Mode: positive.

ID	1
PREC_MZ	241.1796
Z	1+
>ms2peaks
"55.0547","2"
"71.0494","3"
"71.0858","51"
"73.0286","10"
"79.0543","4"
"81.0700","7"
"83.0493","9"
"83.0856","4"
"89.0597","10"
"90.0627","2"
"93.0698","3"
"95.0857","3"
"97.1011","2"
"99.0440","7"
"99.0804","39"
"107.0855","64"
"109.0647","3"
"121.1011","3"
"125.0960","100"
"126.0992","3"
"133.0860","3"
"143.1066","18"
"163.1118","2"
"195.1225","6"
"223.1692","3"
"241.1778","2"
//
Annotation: Ion formula C14H25O3+; adduct and structure open. Estimated probability 1.00. Observed at 3.4 min.
Fragment ions: 241.1778 = C14H25O3+ (precursor); 143.1066 = C8H15O2+; 125.0960 = C8H13O+; 107.0855 = C8H11+; 99.0804 = C6H11O+; 99.0440 = C5H7O2+; 83.0856 = C6H11+; 83.0493 = C5H7O+; 81.0700 = C6H9+; 79.0543 = C6H7+; 73.0286 = C3H5O2+; 71.0858 = C5H11+

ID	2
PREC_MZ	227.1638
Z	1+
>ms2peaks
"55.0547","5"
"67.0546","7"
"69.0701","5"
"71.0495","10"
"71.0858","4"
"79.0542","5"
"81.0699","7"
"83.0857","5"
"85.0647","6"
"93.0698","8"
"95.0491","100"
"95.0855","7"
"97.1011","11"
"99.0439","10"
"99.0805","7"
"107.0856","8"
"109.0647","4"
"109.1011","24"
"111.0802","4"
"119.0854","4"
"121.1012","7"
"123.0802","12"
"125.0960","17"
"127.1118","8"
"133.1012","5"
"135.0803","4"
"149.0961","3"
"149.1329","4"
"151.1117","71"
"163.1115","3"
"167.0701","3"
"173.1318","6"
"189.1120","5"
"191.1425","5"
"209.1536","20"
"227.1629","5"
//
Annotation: Likely formula C13H22O3 ([M+H]+, ion C13H23O3+). Estimated probability 0.92. Observed at 3.4 min.
Fragment ions: 227.1629 = C13H23O3+ (precursor); 209.1536 = C13H21O2+; 191.1425 = C13H19O+; 173.1318 = C13H17+; 151.1117 = C10H15O+; 149.1329 = C11H17+; 133.1012 = C10H13+; 127.1118 = C8H15O+; 125.0960 = C8H13O+; 123.0802 = C8H11O+; 121.1012 = C9H13+; 119.0854 = C9H11+; 111.0802 = C7H11O+; 109.1011 = C8H13+; 107.0856 = C8H11+; 99.0805 = C6H11O+; 99.0439 = C5H7O2+; 97.1011 = C7H13+; 95.0855 = C7H11+; 95.0491 = C6H7O+; 93.0698 = C7H9+; 85.0647 = C5H9O+; 83.0857 = C6H11+; 81.0699 = C6H9+; 79.0542 = C6H7+; 71.0858 = C5H11+; 71.0495 = C4H7O+; 69.0701 = C5H9+; 67.0546 = C5H7+; 55.0547 = C4H7+

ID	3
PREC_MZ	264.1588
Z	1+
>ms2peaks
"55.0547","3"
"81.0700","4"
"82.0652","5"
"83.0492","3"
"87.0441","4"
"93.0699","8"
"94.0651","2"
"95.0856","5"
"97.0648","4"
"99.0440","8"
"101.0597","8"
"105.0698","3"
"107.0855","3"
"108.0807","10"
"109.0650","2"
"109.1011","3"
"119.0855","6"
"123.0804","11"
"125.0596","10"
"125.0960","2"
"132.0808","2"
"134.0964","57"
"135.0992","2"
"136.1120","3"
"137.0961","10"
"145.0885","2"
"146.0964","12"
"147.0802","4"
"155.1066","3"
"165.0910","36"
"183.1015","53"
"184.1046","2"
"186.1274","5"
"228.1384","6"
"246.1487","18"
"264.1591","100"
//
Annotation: Ion formula C15H22NO3+; adduct and structure open. Estimated probability 0.99. Observed at 3.3 min.
Fragment ions: 264.1591 = C15H22NO3+ (precursor); 246.1487 = C15H20NO2+; 228.1384 = C15H18NO+; 186.1274 = C13H16N+; 183.1015 = C10H15O3+; 165.0910 = C10H13O2+; 155.1066 = C9H15O2+; 147.0802 = C10H11O+; 146.0964 = C10H12N+; 137.0961 = C9H13O+; 136.1120 = C9H14N+; 134.0964 = C9H12N+; 125.0596 = C7H9O2+; 123.0804 = C8H11O+; 119.0855 = C9H11+; 109.1011 = C8H13+; 109.0650 = C7H9O+; 108.0807 = C7H10N+; 107.0855 = C8H11+; 105.0698 = C8H9+; 101.0597 = C5H9O2+; 99.0440 = C5H7O2+; 97.0648 = C6H9O+; 95.0856 = C7H11+; 94.0651 = C6H8N+; 93.0699 = C7H9+; 87.0441 = C4H7O2+; 83.0492 = C5H7O+; 82.0652 = C5H8N+; 81.0700 = C6H9+; 55.0547 = C4H7+

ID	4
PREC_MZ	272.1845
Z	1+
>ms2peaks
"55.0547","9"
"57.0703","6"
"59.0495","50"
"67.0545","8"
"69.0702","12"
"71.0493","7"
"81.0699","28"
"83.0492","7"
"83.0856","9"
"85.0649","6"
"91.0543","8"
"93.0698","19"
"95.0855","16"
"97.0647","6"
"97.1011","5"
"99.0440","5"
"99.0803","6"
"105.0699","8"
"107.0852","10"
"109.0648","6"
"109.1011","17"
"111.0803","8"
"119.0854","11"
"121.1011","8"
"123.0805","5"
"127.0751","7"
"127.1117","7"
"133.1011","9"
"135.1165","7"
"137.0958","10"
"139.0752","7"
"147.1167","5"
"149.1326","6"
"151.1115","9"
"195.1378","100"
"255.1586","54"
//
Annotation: Likely formula C14H22O4 ([M+NH4]+, ion C14H26NO4+). Estimated probability 0.99. Observed at 3.4 min.
Fragment ions: 255.1586 = C14H23O4+; 195.1378 = C12H19O2+; 151.1115 = C10H15O+; 149.1326 = C11H17+; 147.1167 = C11H15+; 139.0752 = C8H11O2+; 137.0958 = C9H13O+; 135.1165 = C10H15+; 133.1011 = C10H13+; 127.1117 = C8H15O+; 127.0751 = C7H11O2+; 123.0805 = C8H11O+; 121.1011 = C9H13+; 119.0854 = C9H11+; 111.0803 = C7H11O+; 109.1011 = C8H13+; 109.0648 = C7H9O+; 107.0852 = C8H11+; 105.0699 = C8H9+; 99.0803 = C6H11O+; 99.0440 = C5H7O2+; 97.1011 = C7H13+; 97.0647 = C6H9O+; 95.0855 = C7H11+; 93.0698 = C7H9+; 91.0543 = C7H7+; 85.0649 = C5H9O+; 83.0856 = C6H11+; 83.0492 = C5H7O+; 81.0699 = C6H9+; 71.0493 = C4H7O+; 69.0702 = C5H9+; 67.0545 = C5H7+; 59.0495 = C3H7O+; 57.0703 = C4H9+; 55.0547 = C4H7+

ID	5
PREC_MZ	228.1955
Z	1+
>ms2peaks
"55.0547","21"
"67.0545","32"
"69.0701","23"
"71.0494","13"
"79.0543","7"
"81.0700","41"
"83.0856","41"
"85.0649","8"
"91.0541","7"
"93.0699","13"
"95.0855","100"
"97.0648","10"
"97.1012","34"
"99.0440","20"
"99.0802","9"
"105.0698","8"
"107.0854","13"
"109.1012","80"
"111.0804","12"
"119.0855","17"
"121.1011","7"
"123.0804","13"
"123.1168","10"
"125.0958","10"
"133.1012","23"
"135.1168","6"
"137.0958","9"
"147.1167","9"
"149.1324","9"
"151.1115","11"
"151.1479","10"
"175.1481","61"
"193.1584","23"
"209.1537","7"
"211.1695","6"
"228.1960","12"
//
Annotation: Ion formula C13H26NO2+; adduct and structure open. Class: Fatty Acyls. Estimated probability 1.00. Observed at 3.3 min.
Fragment ions: 228.1960 = C13H26NO2+ (precursor); 211.1695 = C13H23O2+; 193.1584 = C13H21O+; 175.1481 = C13H19+; 151.1479 = C11H19+; 151.1115 = C10H15O+; 149.1324 = C11H17+; 147.1167 = C11H15+; 135.1168 = C10H15+; 133.1012 = C10H13+; 125.0958 = C8H13O+; 123.1168 = C9H15+; 123.0804 = C8H11O+; 121.1011 = C9H13+; 119.0855 = C9H11+; 111.0804 = C7H11O+; 109.1012 = C8H13+; 107.0854 = C8H11+; 105.0698 = C8H9+; 99.0802 = C6H11O+; 99.0440 = C5H7O2+; 97.1012 = C7H13+; 97.0648 = C6H9O+; 95.0855 = C7H11+; 93.0699 = C7H9+; 91.0541 = C7H7+; 85.0649 = C5H9O+; 83.0856 = C6H11+; 81.0700 = C6H9+; 79.0543 = C6H7+; 71.0494 = C4H7O+; 69.0701 = C5H9+; 67.0545 = C5H7+; 55.0547 = C4H7+

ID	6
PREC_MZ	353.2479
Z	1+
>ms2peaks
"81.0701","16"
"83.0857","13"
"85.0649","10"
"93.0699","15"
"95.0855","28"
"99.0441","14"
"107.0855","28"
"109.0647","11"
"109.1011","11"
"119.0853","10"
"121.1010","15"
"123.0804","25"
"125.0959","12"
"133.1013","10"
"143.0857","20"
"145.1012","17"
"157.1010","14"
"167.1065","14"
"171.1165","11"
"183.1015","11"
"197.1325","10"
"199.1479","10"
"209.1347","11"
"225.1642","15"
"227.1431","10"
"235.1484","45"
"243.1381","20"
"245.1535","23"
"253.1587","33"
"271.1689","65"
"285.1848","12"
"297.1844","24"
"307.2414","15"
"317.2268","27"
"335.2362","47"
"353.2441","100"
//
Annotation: Unassigned. Observed at 3.2 min.

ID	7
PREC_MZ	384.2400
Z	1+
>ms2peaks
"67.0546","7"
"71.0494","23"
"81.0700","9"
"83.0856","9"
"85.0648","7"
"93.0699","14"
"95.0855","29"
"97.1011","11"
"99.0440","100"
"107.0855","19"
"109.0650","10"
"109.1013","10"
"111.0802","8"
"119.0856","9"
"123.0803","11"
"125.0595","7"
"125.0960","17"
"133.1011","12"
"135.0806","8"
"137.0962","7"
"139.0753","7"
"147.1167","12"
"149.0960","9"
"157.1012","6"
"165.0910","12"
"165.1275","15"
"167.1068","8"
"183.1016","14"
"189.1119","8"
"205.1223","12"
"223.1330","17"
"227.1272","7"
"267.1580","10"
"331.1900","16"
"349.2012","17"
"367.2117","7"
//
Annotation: Likely formula C20H30O6 ([M+NH4]+, ion C20H34NO6+). Estimated probability 0.93. Observed at 3.2 min.
Fragment ions: 367.2117 = C20H31O6+; 349.2012 = C20H29O5+; 331.1900 = C20H27O4+; 267.1580 = C15H23O4+; 227.1272 = C12H19O4+; 223.1330 = C13H19O3+; 205.1223 = C13H17O2+; 189.1119 = C9H17O4+; 183.1016 = C10H15O3+; 167.1068 = C10H15O2+; 165.1275 = C11H17O+; 165.0910 = C10H13O2+; 157.1012 = C12H13+; 149.0960 = C10H13O+; 147.1167 = C11H15+; 139.0753 = C8H11O2+; 137.0962 = C9H13O+; 135.0806 = C9H11O+; 133.1011 = C10H13+; 125.0960 = C8H13O+; 125.0595 = C7H9O2+; 123.0803 = C8H11O+; 119.0856 = C9H11+; 111.0802 = C7H11O+; 109.1013 = C8H13+; 109.0650 = C7H9O+; 107.0855 = C8H11+; 99.0440 = C5H7O2+; 97.1011 = C7H13+; 95.0855 = C7H11+; 93.0699 = C7H9+; 85.0648 = C5H9O+; 83.0856 = C6H11+; 81.0700 = C6H9+; 71.0494 = C4H7O+; 67.0546 = C5H7+

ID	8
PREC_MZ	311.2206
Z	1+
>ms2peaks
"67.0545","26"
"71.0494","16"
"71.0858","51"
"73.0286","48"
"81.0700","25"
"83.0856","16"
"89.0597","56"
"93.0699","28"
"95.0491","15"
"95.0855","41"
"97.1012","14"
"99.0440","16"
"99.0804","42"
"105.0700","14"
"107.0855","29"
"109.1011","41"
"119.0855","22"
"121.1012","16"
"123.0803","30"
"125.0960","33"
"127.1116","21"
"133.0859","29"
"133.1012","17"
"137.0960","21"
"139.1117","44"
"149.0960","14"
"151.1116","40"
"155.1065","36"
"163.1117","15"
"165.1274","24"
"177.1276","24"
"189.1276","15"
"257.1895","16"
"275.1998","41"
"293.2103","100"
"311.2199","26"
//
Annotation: Ion formula C18H31O4+; adduct and structure open. Estimated probability 0.99. Observed at 3.3 min.
Fragment ions: 311.2199 = C18H31O4+ (precursor); 293.2103 = C18H29O3+; 275.1998 = C18H27O2+; 257.1895 = C18H25O+; 177.1276 = C12H17O+; 165.1274 = C11H17O+; 163.1117 = C11H15O+; 155.1065 = C9H15O2+; 151.1116 = C10H15O+; 149.0960 = C10H13O+; 139.1117 = C9H15O+; 137.0960 = C9H13O+; 133.1012 = C10H13+; 127.1116 = C8H15O+; 125.0960 = C8H13O+; 123.0803 = C8H11O+; 121.1012 = C9H13+; 119.0855 = C9H11+; 109.1011 = C8H13+; 107.0855 = C8H11+; 105.0700 = C8H9+; 99.0804 = C6H11O+; 99.0440 = C5H7O2+; 97.1012 = C7H13+; 95.0855 = C7H11+; 95.0491 = C6H7O+; 93.0699 = C7H9+; 83.0856 = C6H11+; 81.0700 = C6H9+; 73.0286 = C3H5O2+; 71.0858 = C5H11+; 71.0494 = C4H7O+; 67.0545 = C5H7+

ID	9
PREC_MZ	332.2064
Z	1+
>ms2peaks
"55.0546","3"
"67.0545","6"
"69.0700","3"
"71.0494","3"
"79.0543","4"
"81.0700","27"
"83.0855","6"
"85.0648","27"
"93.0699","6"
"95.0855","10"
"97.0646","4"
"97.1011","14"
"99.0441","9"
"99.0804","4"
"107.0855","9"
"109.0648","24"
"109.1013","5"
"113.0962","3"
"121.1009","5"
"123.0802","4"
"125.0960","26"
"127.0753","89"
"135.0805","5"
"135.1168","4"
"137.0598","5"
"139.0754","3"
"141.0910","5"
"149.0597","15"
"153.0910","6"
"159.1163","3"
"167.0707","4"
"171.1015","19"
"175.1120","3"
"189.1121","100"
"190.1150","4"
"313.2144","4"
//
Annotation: Likely formula C16H26O6 ([M+NH4]+, ion C16H30NO6+). Estimated probability 0.92. Observed at 3.2 min.
Fragment ions: 189.1121 = C9H17O4+; 171.1015 = C9H15O3+; 167.0707 = C9H11O3+; 153.0910 = C9H13O2+; 149.0597 = C9H9O2+; 141.0910 = C8H13O2+; 137.0598 = C8H9O2+; 135.0805 = C9H11O+; 127.0753 = C7H11O2+; 125.0960 = C8H13O+; 123.0802 = C8H11O+; 121.1009 = C9H13+; 109.1013 = C8H13+; 109.0648 = C7H9O+; 107.0855 = C8H11+; 99.0804 = C6H11O+; 99.0441 = C5H7O2+; 97.1011 = C7H13+; 97.0646 = C6H9O+; 95.0855 = C7H11+; 93.0699 = C7H9+; 85.0648 = C5H9O+; 83.0855 = C6H11+; 81.0700 = C6H9+; 67.0545 = C5H7+

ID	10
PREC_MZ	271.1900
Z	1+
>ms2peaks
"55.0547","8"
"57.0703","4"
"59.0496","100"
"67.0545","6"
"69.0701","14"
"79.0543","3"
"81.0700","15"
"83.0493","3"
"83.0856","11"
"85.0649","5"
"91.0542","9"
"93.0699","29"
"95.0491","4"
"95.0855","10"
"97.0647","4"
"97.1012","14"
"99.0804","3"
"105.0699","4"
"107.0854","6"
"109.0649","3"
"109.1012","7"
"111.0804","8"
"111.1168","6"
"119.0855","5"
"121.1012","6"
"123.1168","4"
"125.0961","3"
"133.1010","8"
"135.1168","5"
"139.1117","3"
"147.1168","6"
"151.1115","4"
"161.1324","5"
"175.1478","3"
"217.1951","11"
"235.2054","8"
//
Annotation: Likely formula C15H26O4 ([M+H]+, ion C15H27O4+). Estimated probability 0.92. Observed at 3.3 min.
Fragment ions: 161.1324 = C12H17+; 151.1115 = C10H15O+; 147.1168 = C11H15+; 135.1168 = C10H15+; 133.1010 = C10H13+; 121.1012 = C9H13+; 119.0855 = C9H11+; 111.1168 = C8H15+; 111.0804 = C7H11O+; 109.1012 = C8H13+; 107.0854 = C8H11+; 97.1012 = C7H13+; 95.0855 = C7H11+; 93.0699 = C7H9+; 91.0542 = C7H7+; 85.0649 = C5H9O+; 83.0856 = C6H11+; 81.0700 = C6H9+; 69.0701 = C5H9+; 67.0545 = C5H7+; 59.0496 = C3H7O+; 57.0703 = C4H9+; 55.0547 = C4H7+

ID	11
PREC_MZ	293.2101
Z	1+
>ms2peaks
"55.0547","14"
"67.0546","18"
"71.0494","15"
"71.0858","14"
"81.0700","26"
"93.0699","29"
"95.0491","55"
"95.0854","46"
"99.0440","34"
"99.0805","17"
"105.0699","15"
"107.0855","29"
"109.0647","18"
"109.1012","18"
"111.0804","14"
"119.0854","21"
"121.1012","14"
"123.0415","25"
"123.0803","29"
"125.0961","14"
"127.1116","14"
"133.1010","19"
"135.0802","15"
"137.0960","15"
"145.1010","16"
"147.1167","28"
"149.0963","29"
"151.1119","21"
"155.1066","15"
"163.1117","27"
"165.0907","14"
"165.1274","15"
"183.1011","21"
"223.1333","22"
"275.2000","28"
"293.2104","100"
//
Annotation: Ion formula C18H29O3+; adduct and structure open. Estimated probability 1.00. Observed at 3.2 min.
Fragment ions: 293.2104 = C18H29O3+ (precursor); 275.2000 = C18H27O2+; 223.1333 = C13H19O3+; 183.1011 = C10H15O3+; 165.1274 = C11H17O+; 165.0907 = C10H13O2+; 163.1117 = C11H15O+; 155.1066 = C9H15O2+; 151.1119 = C10H15O+; 149.0963 = C10H13O+; 147.1167 = C11H15+; 145.1010 = C11H13+; 137.0960 = C9H13O+; 135.0802 = C9H11O+; 133.1010 = C10H13+; 127.1116 = C8H15O+; 125.0961 = C8H13O+; 123.0803 = C8H11O+; 121.1012 = C9H13+; 119.0854 = C9H11+; 111.0804 = C7H11O+; 109.1012 = C8H13+; 109.0647 = C7H9O+; 107.0855 = C8H11+; 105.0699 = C8H9+; 99.0805 = C6H11O+; 99.0440 = C5H7O2+; 95.0854 = C7H11+; 95.0491 = C6H7O+; 93.0699 = C7H9+; 81.0700 = C6H9+; 71.0858 = C5H11+; 71.0494 = C4H7O+; 67.0546 = C5H7+; 55.0547 = C4H7+

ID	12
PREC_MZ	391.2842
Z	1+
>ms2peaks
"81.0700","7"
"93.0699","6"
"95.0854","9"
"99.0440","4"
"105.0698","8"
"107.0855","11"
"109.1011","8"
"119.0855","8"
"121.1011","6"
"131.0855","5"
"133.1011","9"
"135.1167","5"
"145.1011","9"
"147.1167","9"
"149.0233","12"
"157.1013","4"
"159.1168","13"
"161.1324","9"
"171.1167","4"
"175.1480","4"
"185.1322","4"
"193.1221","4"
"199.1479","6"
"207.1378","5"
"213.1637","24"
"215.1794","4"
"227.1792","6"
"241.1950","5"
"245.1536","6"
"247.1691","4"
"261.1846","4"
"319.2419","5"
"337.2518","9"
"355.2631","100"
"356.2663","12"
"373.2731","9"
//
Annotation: [M+H-H2O]+, C24H40O5, CC(CCC(=O)O)C1CCC2C3C(O)CC4CC(O)CCC4(C)C3CC(O)C12C, cholic acid [level 2] The isomer 1beta,3alpha,7alpha-Trihydroxy-5beta-cholan-24-oic Acid (CC(CCC(=O)O)C1CCC2C3C(O)CC4CC(O)CC(O)C4(C)C3CCC12C) fits about as well. Class: Steroids and steroid derivatives. Observed at 3.4 min.
Fragment ions: 355.2631 = C24H35O2+; 337.2518 = C24H33O+; 319.2419 = C24H31+; 261.1846 = C17H25O2+; 247.1691 = C16H23O2+; 245.1536 = C16H21O2+; 241.1950 = C18H25+; 227.1792 = C17H23+; 215.1794 = C16H23+; 213.1637 = C16H21+; 207.1378 = C13H19O2+; 199.1479 = C15H19+; 193.1221 = C12H17O2+; 185.1322 = C14H17+; 175.1480 = C13H19+; 171.1167 = C13H15+; 161.1324 = C12H17+; 159.1168 = C12H15+; 157.1013 = C12H13+; 147.1167 = C11H15+; 145.1011 = C11H13+; 135.1167 = C10H15+; 133.1011 = C10H13+; 131.0855 = C10H11+; 121.1011 = C9H13+; 119.0855 = C9H11+; 109.1011 = C8H13+; 107.0855 = C8H11+; 105.0698 = C8H9+; 95.0854 = C7H11+

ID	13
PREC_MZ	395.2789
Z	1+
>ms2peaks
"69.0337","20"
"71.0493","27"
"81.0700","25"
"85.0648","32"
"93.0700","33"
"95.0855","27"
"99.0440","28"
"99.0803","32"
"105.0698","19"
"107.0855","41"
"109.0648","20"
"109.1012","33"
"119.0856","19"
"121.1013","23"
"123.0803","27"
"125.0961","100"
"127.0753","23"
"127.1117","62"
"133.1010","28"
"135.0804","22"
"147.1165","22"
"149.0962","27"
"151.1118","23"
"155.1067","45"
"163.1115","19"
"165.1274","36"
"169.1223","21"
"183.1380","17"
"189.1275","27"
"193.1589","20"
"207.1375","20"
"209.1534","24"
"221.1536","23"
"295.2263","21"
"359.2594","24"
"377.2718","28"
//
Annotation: Ion formula C23H39O5+; adduct and structure open. Estimated probability 0.98. Observed at 3.4 min.
Fragment ions: 359.2594 = C23H35O3+; 295.2263 = C18H31O3+; 221.1536 = C14H21O2+; 209.1534 = C13H21O2+; 207.1375 = C13H19O2+; 193.1589 = C13H21O+; 189.1275 = C13H17O+; 183.1380 = C11H19O2+; 169.1223 = C10H17O2+; 165.1274 = C11H17O+; 163.1115 = C11H15O+; 155.1067 = C9H15O2+; 151.1118 = C10H15O+; 149.0962 = C10H13O+; 147.1165 = C11H15+; 135.0804 = C9H11O+; 133.1010 = C10H13+; 127.1117 = C8H15O+; 127.0753 = C7H11O2+; 125.0961 = C8H13O+; 123.0803 = C8H11O+; 121.1013 = C9H13+; 119.0856 = C9H11+; 109.1012 = C8H13+; 109.0648 = C7H9O+; 107.0855 = C8H11+; 105.0698 = C8H9+; 99.0803 = C6H11O+; 99.0440 = C5H7O2+; 95.0855 = C7H11+; 93.0700 = C7H9+; 85.0648 = C5H9O+; 81.0700 = C6H9+; 71.0493 = C4H7O+; 69.0337 = C4H5O+

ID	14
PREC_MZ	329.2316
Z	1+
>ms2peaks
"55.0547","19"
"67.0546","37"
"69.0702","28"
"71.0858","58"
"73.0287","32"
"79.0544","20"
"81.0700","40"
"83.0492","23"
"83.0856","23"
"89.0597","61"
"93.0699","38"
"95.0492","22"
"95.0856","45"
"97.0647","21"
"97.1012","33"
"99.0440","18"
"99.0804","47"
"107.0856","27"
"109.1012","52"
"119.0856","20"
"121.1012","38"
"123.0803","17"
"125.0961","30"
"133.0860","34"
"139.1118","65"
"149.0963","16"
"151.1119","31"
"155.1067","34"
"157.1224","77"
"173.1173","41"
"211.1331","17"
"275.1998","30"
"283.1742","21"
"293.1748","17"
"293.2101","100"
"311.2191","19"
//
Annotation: Likely formula C18H32O5 ([M+H]+, ion C18H33O5+). Estimated probability 0.82. Observed at 3.3 min.
Fragment ions: 293.2101 = C18H29O3+; 275.1998 = C18H27O2+; 211.1331 = C12H19O3+; 173.1173 = C9H17O3+; 157.1224 = C9H17O2+; 155.1067 = C9H15O2+; 151.1119 = C10H15O+; 149.0963 = C10H13O+; 139.1118 = C9H15O+; 125.0961 = C8H13O+; 123.0803 = C8H11O+; 121.1012 = C9H13+; 119.0856 = C9H11+; 109.1012 = C8H13+; 107.0856 = C8H11+; 99.0804 = C6H11O+; 99.0440 = C5H7O2+; 97.1012 = C7H13+; 97.0647 = C6H9O+; 95.0856 = C7H11+; 95.0492 = C6H7O+; 93.0699 = C7H9+; 83.0856 = C6H11+; 83.0492 = C5H7O+; 81.0700 = C6H9+; 79.0544 = C6H7+; 73.0287 = C3H5O2+; 71.0858 = C5H11+; 69.0702 = C5H9+; 67.0546 = C5H7+; 55.0547 = C4H7+

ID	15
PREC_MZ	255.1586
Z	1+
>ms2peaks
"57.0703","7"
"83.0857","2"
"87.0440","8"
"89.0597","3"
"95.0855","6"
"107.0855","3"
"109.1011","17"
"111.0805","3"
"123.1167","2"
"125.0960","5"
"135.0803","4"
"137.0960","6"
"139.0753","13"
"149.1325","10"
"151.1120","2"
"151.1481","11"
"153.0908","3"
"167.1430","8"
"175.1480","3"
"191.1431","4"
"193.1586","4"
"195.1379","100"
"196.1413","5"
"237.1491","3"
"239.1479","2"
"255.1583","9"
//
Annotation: Ion formula C14H23O4+; adduct and structure open. Estimated probability 0.99. Observed at 3.4 min.
Fragment ions: 255.1583 = C14H23O4+ (precursor); 195.1379 = C12H19O2+; 167.1430 = C11H19O+; 151.1481 = C11H19+; 149.1325 = C11H17+; 139.0753 = C8H11O2+; 137.0960 = C9H13O+; 125.0960 = C8H13O+; 109.1011 = C8H13+; 95.0855 = C7H11+; 87.0440 = C4H7O2+; 57.0703 = C4H9+

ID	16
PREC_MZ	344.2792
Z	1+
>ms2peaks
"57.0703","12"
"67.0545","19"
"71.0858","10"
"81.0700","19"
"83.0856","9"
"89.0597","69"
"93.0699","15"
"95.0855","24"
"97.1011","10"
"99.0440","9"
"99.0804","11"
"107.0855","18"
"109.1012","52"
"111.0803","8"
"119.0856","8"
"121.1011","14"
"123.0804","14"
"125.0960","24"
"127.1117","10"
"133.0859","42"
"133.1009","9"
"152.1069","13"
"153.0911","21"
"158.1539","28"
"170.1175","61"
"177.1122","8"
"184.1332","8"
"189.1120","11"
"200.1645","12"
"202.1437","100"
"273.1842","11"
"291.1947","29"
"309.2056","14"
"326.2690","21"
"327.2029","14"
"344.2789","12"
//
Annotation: Ion formula C19H38NO4+; adduct and structure open. Estimated probability 0.99. Observed at 3.3 min.
Fragment ions: 344.2789 = C19H38NO4+ (precursor); 326.2690 = C19H36NO3+; 202.1437 = C10H20NO3+; 200.1645 = C11H22NO2+; 189.1120 = C9H17O4+; 184.1332 = C10H18NO2+; 170.1175 = C9H16NO2+; 158.1539 = C9H20NO+; 153.0911 = C9H13O2+; 152.1069 = C9H14NO+; 133.1009 = C10H13+; 127.1117 = C8H15O+; 125.0960 = C8H13O+; 123.0804 = C8H11O+; 121.1011 = C9H13+; 119.0856 = C9H11+; 111.0803 = C7H11O+; 109.1012 = C8H13+; 107.0855 = C8H11+; 99.0804 = C6H11O+; 99.0440 = C5H7O2+; 97.1011 = C7H13+; 95.0855 = C7H11+; 93.0699 = C7H9+; 83.0856 = C6H11+; 81.0700 = C6H9+; 71.0858 = C5H11+; 67.0545 = C5H7+; 57.0703 = C4H9+

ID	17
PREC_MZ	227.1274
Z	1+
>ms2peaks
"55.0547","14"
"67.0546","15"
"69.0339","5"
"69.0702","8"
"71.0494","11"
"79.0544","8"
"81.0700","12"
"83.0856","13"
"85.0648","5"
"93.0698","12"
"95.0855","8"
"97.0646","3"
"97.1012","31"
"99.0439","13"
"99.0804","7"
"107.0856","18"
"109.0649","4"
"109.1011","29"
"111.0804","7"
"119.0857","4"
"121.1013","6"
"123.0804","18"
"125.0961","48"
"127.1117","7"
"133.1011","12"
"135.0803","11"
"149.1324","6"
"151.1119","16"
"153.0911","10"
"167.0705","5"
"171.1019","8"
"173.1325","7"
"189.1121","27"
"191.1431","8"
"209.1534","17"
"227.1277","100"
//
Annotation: Ion formula C12H19O4+; adduct and structure open. May be an in-source fragment. Estimated probability 0.99. Observed at 3.2 min.
Fragment ions: 227.1277 = C12H19O4+ (precursor); 189.1121 = C9H17O4+; 171.1019 = C9H15O3+; 167.0705 = C9H11O3+; 153.0911 = C9H13O2+; 151.1119 = C10H15O+; 149.1324 = C11H17+; 135.0803 = C9H11O+; 133.1011 = C10H13+; 127.1117 = C8H15O+; 125.0961 = C8H13O+; 123.0804 = C8H11O+; 121.1013 = C9H13+; 119.0857 = C9H11+; 111.0804 = C7H11O+; 109.1011 = C8H13+; 109.0649 = C7H9O+; 107.0856 = C8H11+; 99.0804 = C6H11O+; 99.0439 = C5H7O2+; 97.1012 = C7H13+; 97.0646 = C6H9O+; 95.0855 = C7H11+; 93.0698 = C7H9+; 85.0648 = C5H9O+; 83.0856 = C6H11+; 81.0700 = C6H9+; 79.0544 = C6H7+; 71.0494 = C4H7O+; 69.0702 = C5H9+; 69.0339 = C4H5O+; 67.0546 = C5H7+; 55.0547 = C4H7+

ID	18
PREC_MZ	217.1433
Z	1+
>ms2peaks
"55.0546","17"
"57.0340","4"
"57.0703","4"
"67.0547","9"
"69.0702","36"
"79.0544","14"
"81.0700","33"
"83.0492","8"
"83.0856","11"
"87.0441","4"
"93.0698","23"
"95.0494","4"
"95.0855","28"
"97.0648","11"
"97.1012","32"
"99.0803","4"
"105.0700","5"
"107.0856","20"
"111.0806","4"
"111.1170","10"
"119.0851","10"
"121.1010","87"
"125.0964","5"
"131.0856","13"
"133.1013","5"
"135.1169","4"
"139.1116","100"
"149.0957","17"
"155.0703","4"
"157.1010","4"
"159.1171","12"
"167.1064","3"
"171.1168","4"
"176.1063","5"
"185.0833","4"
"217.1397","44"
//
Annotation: 10-Methoxy-10-oxodecanoic acid, C11H20O4, [M+H]+, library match (level 2). SMILES COC(=O)CCCCCCCCC(=O)O. Class: Organic acids and derivatives > Hydroxy acids and derivatives. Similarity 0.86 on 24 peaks. Observed at 3.3 min.
Fragment ions: 167.1064 = C10H15O2+; 149.0957 = C10H13O+; 139.1116 = C9H15O+; 131.0856 = C10H11+; 121.1010 = C9H13+; 119.0851 = C9H11+; 111.1170 = C8H15+; 107.0856 = C8H11+; 105.0700 = C8H9+; 99.0803 = C6H11O+; 97.1012 = C7H13+; 97.0648 = C6H9O+; 95.0855 = C7H11+; 93.0698 = C7H9+; 83.0856 = C6H11+; 83.0492 = C5H7O+; 81.0700 = C6H9+; 79.0544 = C6H7+; 69.0702 = C5H9+; 67.0547 = C5H7+; 57.0703 = C4H9+; 57.0340 = C3H5O+; 55.0546 = C4H7+

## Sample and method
Source given for the study: environmental samples
Instrument: Q Exactive
Preparation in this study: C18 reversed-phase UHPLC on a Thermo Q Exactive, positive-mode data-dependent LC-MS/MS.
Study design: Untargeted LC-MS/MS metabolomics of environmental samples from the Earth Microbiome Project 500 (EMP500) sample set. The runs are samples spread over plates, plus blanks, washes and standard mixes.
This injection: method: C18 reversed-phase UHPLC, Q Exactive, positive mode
Data set: EMP 500 Metabolomics
MassIVE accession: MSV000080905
